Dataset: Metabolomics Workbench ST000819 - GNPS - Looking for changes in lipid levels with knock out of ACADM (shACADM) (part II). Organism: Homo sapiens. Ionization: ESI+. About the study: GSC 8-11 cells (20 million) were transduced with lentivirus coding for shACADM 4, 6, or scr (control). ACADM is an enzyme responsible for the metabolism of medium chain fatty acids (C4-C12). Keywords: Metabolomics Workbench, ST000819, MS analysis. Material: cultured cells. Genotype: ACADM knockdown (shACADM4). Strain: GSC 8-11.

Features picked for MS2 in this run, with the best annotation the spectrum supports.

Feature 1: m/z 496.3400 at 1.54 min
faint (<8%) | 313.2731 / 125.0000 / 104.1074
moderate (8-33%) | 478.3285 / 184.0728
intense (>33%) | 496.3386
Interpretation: lysophosphatidylcholine; LPC 16:0; C24H50NO7P; [M+H]+.
Assigned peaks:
  m/z 104.1074 C5H14NO+
  m/z 125.0000 C2H6O4P+
  m/z 184.0728 C5H15NO4P+
  m/z 313.2731 C19H37O3+ loss of C5H14NO4P
  m/z 478.3285 C24H49NO6P+ loss of H2O
  m/z 496.3386 C24H51NO7P+ precursor

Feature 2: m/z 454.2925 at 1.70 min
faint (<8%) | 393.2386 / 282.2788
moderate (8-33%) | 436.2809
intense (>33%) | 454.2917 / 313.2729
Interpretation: Lipid: LPE 16:0 (C21H44NO7P, [M+H]+).
Assigned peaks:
  m/z 282.2788 C18H36NO+ loss of C3H9O6P
  m/z 313.2729 C19H37O3+ loss of C2H8NO4P
  m/z 393.2386 C19H38O6P+ loss of C2H7NO
  m/z 436.2809 C21H43NO6P+ loss of H2O
  m/z 454.2917 C21H45NO7P+ precursor

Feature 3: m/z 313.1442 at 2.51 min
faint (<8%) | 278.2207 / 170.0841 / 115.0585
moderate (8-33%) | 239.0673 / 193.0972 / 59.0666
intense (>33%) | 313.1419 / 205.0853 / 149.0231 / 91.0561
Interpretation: Not annotated.

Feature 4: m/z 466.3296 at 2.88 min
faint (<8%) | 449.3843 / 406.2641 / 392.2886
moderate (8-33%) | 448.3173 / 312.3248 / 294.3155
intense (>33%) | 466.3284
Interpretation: C23H49NO6P+; most likely C23H48NO6P as [M+H]+. No structure assigned. Estimated probability 0.98.
Assigned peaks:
  m/z 294.3155 C20H40N+ loss of C3H9O6P
  m/z 312.3248 C20H42NO+ loss of C3H7O5P
  m/z 448.3173 C23H47NO5P+ loss of H2O
  m/z 466.3284 C23H49NO6P+ precursor

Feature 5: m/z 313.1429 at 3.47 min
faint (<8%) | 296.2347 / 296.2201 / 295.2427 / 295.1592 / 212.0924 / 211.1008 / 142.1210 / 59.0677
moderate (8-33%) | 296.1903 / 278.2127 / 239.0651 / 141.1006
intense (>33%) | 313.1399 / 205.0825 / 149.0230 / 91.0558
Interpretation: Not annotated.

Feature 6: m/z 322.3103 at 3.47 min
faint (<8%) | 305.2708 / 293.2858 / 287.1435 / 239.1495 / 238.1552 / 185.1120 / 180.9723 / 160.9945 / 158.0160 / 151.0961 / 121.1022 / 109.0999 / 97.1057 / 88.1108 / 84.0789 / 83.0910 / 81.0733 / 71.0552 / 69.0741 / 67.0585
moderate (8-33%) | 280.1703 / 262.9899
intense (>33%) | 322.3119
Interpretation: Unassigned.

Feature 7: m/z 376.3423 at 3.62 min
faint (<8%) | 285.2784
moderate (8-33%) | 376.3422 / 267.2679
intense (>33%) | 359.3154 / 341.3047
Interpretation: C21H46NO4+; most likely C21H42O4 as [M+NH4]+. No structure assigned. Estimated probability 1.00.
Assigned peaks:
  m/z 267.2679 C18H35O+ loss of C3H11NO3
  m/z 285.2784 C18H37O2+ loss of C3H9NO2
  m/z 341.3047 C21H41O3+ loss of H2O + NH3
  m/z 359.3154 C21H43O4+ loss of NH3
  m/z 376.3422 C21H46NO4+ precursor

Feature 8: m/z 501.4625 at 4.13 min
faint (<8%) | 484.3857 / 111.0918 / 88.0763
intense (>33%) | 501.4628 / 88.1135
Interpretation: Unknown.
